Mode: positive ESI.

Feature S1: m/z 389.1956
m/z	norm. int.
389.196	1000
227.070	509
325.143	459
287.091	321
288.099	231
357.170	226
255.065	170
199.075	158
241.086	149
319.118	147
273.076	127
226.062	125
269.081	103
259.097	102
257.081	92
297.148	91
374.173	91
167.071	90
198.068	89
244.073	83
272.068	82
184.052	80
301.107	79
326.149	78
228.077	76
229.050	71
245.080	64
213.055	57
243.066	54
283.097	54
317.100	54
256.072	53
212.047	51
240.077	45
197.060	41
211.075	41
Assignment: [M+H]+ of C22H28O6. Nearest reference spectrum Gomisin J, COc1c(O)cc2c(c1OC)-c1c(cc(O)c(OC)c1OC)CC(C)C(C)C2; the fit is partial, so an isomer is as likely. Belongs to Phenylpropanoids and polyketides / Tannins. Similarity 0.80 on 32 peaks. Energy setting: 27.5.
Peak assignments: 389.196: C22H29O6+ precursor | 374.173: C21H26O6+• | 357.170: C21H25O5+ (CH4O lost) | 325.143: C20H21O4+ (C2H8O2 lost) | 319.118: C17H19O6+ (C5H10 lost) | 301.107: C17H17O5+ (C5H12O lost) | 297.148: C19H21O3+ (C3H8O3 lost) | 288.099: C16H16O5+• | 287.091: C16H15O5+ (C6H14O lost) | 273.076: C15H13O5+ (C7H16O lost) | 272.068: C15H12O5+• | 259.097: C15H15O4+ (C7H14O2 lost) | 257.081: C15H13O4+ (C7H16O2 lost) | 244.073: C14H12O4+• | 241.086: C15H13O3+ (C7H16O3 lost) | 227.070: C14H11O3+ (C8H18O3 lost) | 226.062: C14H10O3+• | 199.075: C13H11O2+ (C9H18O4 lost) | 198.068: C13H10O2+• | 184.052: C12H8O2+• | 167.071: C9H11O3+

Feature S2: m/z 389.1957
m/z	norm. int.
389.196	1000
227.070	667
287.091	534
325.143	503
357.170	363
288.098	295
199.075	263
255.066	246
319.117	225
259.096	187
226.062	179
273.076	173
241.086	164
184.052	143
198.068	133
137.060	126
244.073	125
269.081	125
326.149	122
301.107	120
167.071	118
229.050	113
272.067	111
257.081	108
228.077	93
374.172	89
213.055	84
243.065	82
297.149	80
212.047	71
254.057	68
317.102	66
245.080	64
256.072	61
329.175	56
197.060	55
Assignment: Gomisin J, C22H28O6, [M+H]+, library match (level 2). SMILES COc1c(O)cc2c(c1OC)-c1c(cc(O)c(OC)c1OC)CC(C)C(C)C2. Class: Tannins. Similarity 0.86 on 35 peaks. Energy setting: 27.5.
Peak assignments: 389.196: C22H29O6+ precursor | 374.172: C21H26O6+• | 357.170: C21H25O5+ (CH4O lost) | 329.175: C20H25O4+ (C2H4O2 lost) | 325.143: C20H21O4+ (C2H8O2 lost) | 319.117: C17H19O6+ (C5H10 lost) | 301.107: C17H17O5+ (C5H12O lost) | 297.149: C19H21O3+ (C3H8O3 lost) | 287.091: C16H15O5+ (C6H14O lost) | 273.076: C15H13O5+ (C7H16O lost) | 259.096: C15H15O4+ (C7H14O2 lost) | 257.081: C15H13O4+ (C7H16O2 lost) | 244.073: C14H12O4+• | 241.086: C15H13O3+ (C7H16O3 lost) | 227.070: C14H11O3+ (C8H18O3 lost) | 226.062: C14H10O3+• | 199.075: C13H11O2+ (C9H18O4 lost) | 198.068: C13H10O2+• | 184.052: C12H8O2+• | 167.071: C9H11O3+ | 137.060: C8H9O2+

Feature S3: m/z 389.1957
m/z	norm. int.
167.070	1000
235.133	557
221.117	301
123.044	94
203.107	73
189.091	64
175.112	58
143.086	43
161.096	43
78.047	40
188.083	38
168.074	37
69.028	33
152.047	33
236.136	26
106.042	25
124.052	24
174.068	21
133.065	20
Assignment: The ion is C22H29O6+. (p = 0.99). Energy setting: 27.5.
Peak assignments: 235.133: C14H19O3+ (C8H10O3 lost) | 221.117: C13H17O3+ (C9H12O3 lost) | 203.107: C13H15O2+ (C9H14O4 lost) | 189.091: C12H13O2+ | 175.112: C12H15O+ | 167.070: C9H11O3+ | 161.096: C11H13O+ | 143.086: C11H11+ | 123.044: C7H7O2+

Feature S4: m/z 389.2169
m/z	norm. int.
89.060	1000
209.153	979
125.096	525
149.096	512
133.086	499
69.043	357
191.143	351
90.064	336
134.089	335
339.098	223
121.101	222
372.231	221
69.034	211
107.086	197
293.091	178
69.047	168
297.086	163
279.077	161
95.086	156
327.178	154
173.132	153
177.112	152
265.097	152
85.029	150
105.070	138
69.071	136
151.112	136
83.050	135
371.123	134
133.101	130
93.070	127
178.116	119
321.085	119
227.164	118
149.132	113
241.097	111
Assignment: Likely formula C19H32O8 ([M+H]+, ion C19H33O8+). (p = 0.92). Energy setting: 27.5.
Peak assignments: 227.164: C13H23O3+ (C6H10O5 lost) | 209.153: C13H21O2+ (C6H12O6 lost) | 191.143: C13H19O+ (C6H14O7 lost) | 177.112: C8H17O4+ | 173.132: C13H17+ | 151.112: C10H15O+ | 149.132: C11H17+ | 149.096: C10H13O+ | 133.101: C10H13+ | 133.086: C6H13O3+ | 125.096: C8H13O+ | 121.101: C9H13+ | 107.086: C8H11+ | 105.070: C8H9+ | 95.086: C7H11+ | 93.070: C7H9+ | 89.060: C4H9O2+ | 85.029: C4H5O2+ | 83.050: C5H7O+ | 69.071: C5H9+ | 69.034: C4H5O+

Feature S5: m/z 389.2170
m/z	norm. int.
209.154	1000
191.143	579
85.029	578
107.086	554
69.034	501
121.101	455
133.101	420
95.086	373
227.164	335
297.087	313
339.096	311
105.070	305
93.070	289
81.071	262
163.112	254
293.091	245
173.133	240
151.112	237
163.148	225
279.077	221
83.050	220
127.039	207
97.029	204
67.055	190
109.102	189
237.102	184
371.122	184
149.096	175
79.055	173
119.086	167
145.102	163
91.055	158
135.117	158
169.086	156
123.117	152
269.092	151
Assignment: Likely formula C19H32O8 ([M+H]+, ion C19H33O8+). (p = 0.91). Energy setting: 27.5.
Peak assignments: 227.164: C13H23O3+ (C6H10O5 lost) | 209.154: C13H21O2+ (C6H12O6 lost) | 191.143: C13H19O+ (C6H14O7 lost) | 173.133: C13H17+ | 169.086: C9H13O3+ | 163.148: C12H19+ | 163.112: C11H15O+ | 151.112: C10H15O+ | 149.096: C10H13O+ | 145.102: C11H13+ | 135.117: C10H15+ | 133.101: C10H13+ | 127.039: C6H7O3+ | 123.117: C9H15+ | 121.101: C9H13+ | 119.086: C9H11+ | 109.102: C8H13+ | 107.086: C8H11+ | 105.070: C8H9+ | 97.029: C5H5O2+ | 95.086: C7H11+ | 93.070: C7H9+ | 91.055: C7H7+ | 85.029: C4H5O2+ | 83.050: C5H7O+ | 81.071: C6H9+ | 79.055: C6H7+ | 69.034: C4H5O+ | 67.055: C5H7+

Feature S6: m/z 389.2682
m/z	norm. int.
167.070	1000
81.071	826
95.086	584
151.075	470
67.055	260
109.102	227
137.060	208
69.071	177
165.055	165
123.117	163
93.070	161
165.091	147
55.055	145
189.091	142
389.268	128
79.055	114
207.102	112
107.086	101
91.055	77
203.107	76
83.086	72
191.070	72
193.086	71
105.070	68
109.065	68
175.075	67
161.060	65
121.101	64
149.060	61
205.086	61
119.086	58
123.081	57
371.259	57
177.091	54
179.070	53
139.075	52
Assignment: The ion is C24H37O4+. (p = 0.99). Energy setting: 27.5.
Peak assignments: 389.268: C24H37O4+ precursor | 371.259: C24H35O3+ (H2O lost) | 207.102: C12H15O3+ (C12H22O lost) | 205.086: C12H13O3+ (C12H24O lost) | 203.107: C13H15O2+ (C11H22O2 lost) | 193.086: C11H13O3+ (C13H24O lost) | 191.070: C11H11O3+ (C13H26O lost) | 189.091: C12H13O2+ | 179.070: C10H11O3+ | 177.091: C11H13O2+ | 175.075: C11H11O2+ | 167.070: C9H11O3+ | 165.091: C10H13O2+ | 165.055: C9H9O3+ | 161.060: C10H9O2+ | 151.075: C9H11O2+ | 149.060: C9H9O2+ | 139.075: C8H11O2+ | 137.060: C8H9O2+ | 123.117: C9H15+ | 123.081: C8H11O+ | 121.101: C9H13+ | 119.086: C9H11+ | 109.102: C8H13+ | 109.065: C7H9O+ | 107.086: C8H11+ | 105.070: C8H9+ | 95.086: C7H11+ | 93.070: C7H9+ | 91.055: C7H7+ | 83.086: C6H11+ | 81.071: C6H9+ | 79.055: C6H7+ | 69.071: C5H9+ | 67.055: C5H7+ | 55.055: C4H7+

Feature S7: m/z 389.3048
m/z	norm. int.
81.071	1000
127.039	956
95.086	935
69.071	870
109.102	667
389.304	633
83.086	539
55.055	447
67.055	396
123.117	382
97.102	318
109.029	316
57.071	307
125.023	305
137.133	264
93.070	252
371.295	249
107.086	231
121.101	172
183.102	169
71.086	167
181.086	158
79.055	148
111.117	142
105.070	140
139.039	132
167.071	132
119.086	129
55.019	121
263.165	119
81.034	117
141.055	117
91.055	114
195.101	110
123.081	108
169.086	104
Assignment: The ion is C25H41O3+. Likely class: Prenol lipids. (p = 1.00). Energy setting: 27.5.
Peak assignments: 389.304: C25H41O3+ precursor | 371.295: C25H39O2+ (H2O lost) | 263.165: C16H23O3+ (C9H18 lost) | 195.101: C11H15O3+ (C14H26 lost) | 183.102: C10H15O3+ | 181.086: C10H13O3+ | 169.086: C9H13O3+ | 167.071: C9H11O3+ | 141.055: C7H9O3+ | 139.039: C7H7O3+ | 137.133: C10H17+ | 127.039: C6H7O3+ | 125.023: C6H5O3+ | 123.117: C9H15+ | 123.081: C8H11O+ | 121.101: C9H13+ | 119.086: C9H11+ | 111.117: C8H15+ | 109.102: C8H13+ | 109.029: C6H5O2+ | 107.086: C8H11+ | 105.070: C8H9+ | 97.102: C7H13+ | 95.086: C7H11+ | 93.070: C7H9+ | 91.055: C7H7+ | 83.086: C6H11+ | 81.071: C6H9+ | 81.034: C5H5O+ | 79.055: C6H7+ | 71.086: C5H11+ | 69.071: C5H9+ | 67.055: C5H7+ | 57.071: C4H9+ | 55.055: C4H7+ | 55.019: C3H3O+

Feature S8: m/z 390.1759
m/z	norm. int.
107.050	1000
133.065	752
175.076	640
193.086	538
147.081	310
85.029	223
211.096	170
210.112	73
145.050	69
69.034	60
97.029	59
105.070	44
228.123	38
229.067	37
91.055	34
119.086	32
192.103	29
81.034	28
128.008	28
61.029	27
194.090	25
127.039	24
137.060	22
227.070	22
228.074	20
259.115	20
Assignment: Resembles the [M+NH4]+ spectrum of Benzenepentanoic acid, beta-(hexopyranosyloxy)- (O=C(O)CC(CCc1ccccc1)OC1OC(CO)C(O)C(O)C1O, m/z 374.1809); the precursor differs by +O. So [M+NH4]+ of C17H24O9. Probably an extra oxygen (hydroxylated or oxidized form); the site is not known. The link is tentative. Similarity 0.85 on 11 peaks. Energy setting: 27.5.
Peak assignments: 211.096: C11H15O4+ (C6H13NO5 lost) | 193.086: C11H13O3+ (C6H15NO6 lost) | 175.076: C11H11O2+ | 147.081: C10H11O+ | 133.065: C9H9O+ | 107.050: C7H7O+ | 97.029: C5H5O2+ | 91.055: C7H7+ | 85.029: C4H5O2+ | 81.034: C5H5O+ | 69.034: C4H5O+ | 61.029: C2H5O2+

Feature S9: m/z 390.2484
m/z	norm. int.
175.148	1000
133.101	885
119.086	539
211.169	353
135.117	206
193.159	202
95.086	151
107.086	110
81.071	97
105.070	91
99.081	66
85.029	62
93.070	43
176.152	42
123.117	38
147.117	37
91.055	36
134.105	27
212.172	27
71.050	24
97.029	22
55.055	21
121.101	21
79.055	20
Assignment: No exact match. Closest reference: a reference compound, CC(=O)CCC1=C(C)C(OC2OC(CO)C(O)C(O)C2O)C(O)CC1(C)C ([M+NH4]+ 406.2435), shifted by -15.9949 (-O). That gives C19H32O7 ([M+NH4]+). The formula is firmer than the structure. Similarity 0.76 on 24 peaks. Energy setting: 27.5.
Peak assignments: 211.169: C13H23O2+ (C6H13NO5 lost) | 193.159: C13H21O+ (C6H15NO6 lost) | 175.148: C13H19+ | 147.117: C11H15+ | 135.117: C10H15+ | 133.101: C10H13+ | 121.101: C9H13+ | 119.086: C9H11+ | 107.086: C8H11+ | 105.070: C8H9+ | 99.081: C6H11O+ | 97.029: C5H5O2+ | 95.086: C7H11+ | 93.070: C7H9+ | 91.055: C7H7+ | 85.029: C4H5O2+ | 81.071: C6H9+ | 79.055: C6H7+ | 71.050: C4H7O+ | 55.055: C4H7+

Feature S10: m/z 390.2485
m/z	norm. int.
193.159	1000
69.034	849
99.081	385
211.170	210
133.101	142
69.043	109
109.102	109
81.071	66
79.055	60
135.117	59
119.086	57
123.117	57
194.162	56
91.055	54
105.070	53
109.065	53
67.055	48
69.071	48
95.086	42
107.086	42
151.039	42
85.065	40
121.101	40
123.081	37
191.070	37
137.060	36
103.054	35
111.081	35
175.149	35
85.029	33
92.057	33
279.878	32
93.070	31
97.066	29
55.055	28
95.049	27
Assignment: Likely formula C19H32O7 ([M+NH4]+, ion C19H36NO7+). (p = 0.98). Energy setting: 27.5.
Peak assignments: 211.170: C13H23O2+ (C6H13NO5 lost) | 193.159: C13H21O+ (C6H15NO6 lost) | 151.039: C8H7O3+ | 135.117: C10H15+ | 133.101: C10H13+ | 123.117: C9H15+ | 121.101: C9H13+ | 119.086: C9H11+ | 109.102: C8H13+ | 109.065: C7H9O+ | 107.086: C8H11+ | 105.070: C8H9+ | 99.081: C6H11O+ | 95.086: C7H11+ | 91.055: C7H7+ | 85.065: C5H9O+ | 81.071: C6H9+ | 79.055: C6H7+ | 69.071: C5H9+ | 69.034: C4H5O+ | 67.055: C5H7+

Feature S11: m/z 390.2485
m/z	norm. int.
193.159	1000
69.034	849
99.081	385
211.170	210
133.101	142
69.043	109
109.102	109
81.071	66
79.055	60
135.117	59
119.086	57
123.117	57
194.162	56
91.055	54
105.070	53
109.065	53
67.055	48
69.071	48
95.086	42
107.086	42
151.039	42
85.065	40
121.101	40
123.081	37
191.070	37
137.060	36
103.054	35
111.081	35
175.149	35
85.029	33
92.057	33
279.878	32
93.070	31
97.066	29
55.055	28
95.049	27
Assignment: Likely formula C19H32O7 ([M+NH4]+, ion C19H36NO7+). (p = 0.98). Energy setting: 27.5.
Peak assignments: 211.170: C13H23O2+ (C6H13NO5 lost) | 193.159: C13H21O+ (C6H15NO6 lost) | 151.039: C8H7O3+ | 135.117: C10H15+ | 133.101: C10H13+ | 123.117: C9H15+ | 121.101: C9H13+ | 119.086: C9H11+ | 109.102: C8H13+ | 109.065: C7H9O+ | 107.086: C8H11+ | 105.070: C8H9+ | 99.081: C6H11O+ | 95.086: C7H11+ | 91.055: C7H7+ | 85.065: C5H9O+ | 81.071: C6H9+ | 79.055: C6H7+ | 69.071: C5H9+ | 69.034: C4H5O+ | 67.055: C5H7+

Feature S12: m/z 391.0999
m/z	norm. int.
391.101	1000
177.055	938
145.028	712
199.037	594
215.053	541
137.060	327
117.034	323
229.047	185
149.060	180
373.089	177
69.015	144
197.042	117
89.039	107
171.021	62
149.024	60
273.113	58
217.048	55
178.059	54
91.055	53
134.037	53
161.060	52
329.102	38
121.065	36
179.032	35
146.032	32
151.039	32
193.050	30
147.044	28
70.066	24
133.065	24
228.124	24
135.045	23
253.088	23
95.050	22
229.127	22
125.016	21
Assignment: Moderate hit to 3-O-Feruloylquinic acid, COc1cc(C=CC(=O)OC2CC(O)(C(=O)O)CC(O)C2O)ccc1O; C17H20O9 as [M+Na]+. The formula is firmer than the structure. The spectrum does not separate it from 4-Feruloylquinic acid (COc1cc(C=CC(=O)OC2C(O)CC(O)(C(=O)O)CC2O)ccc1O). (Organic oxygen compounds > Organooxygen compounds). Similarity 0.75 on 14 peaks. Energy setting: 27.5.
Peak assignments: 391.101: C17H20NaO9+ precursor | 373.089: C17H18NaO8+ (H2O lost) | 217.048: C10H10NaO4+ (C7H10O5 lost) | 215.053: C7H12NaO6+ (C10H8O3 lost) | 199.037: C10H8NaO3+ (C7H12O6 lost) | 197.042: C7H10NaO5+ (C10H10O4 lost) | 177.055: C10H9O3+ | 149.060: C9H9O2+ | 145.028: C9H5O2+ | 117.034: C8H5O+ | 89.039: C7H5+

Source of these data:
Study organism: Schisandra chinensis
Instrument: Q Exactive
Project: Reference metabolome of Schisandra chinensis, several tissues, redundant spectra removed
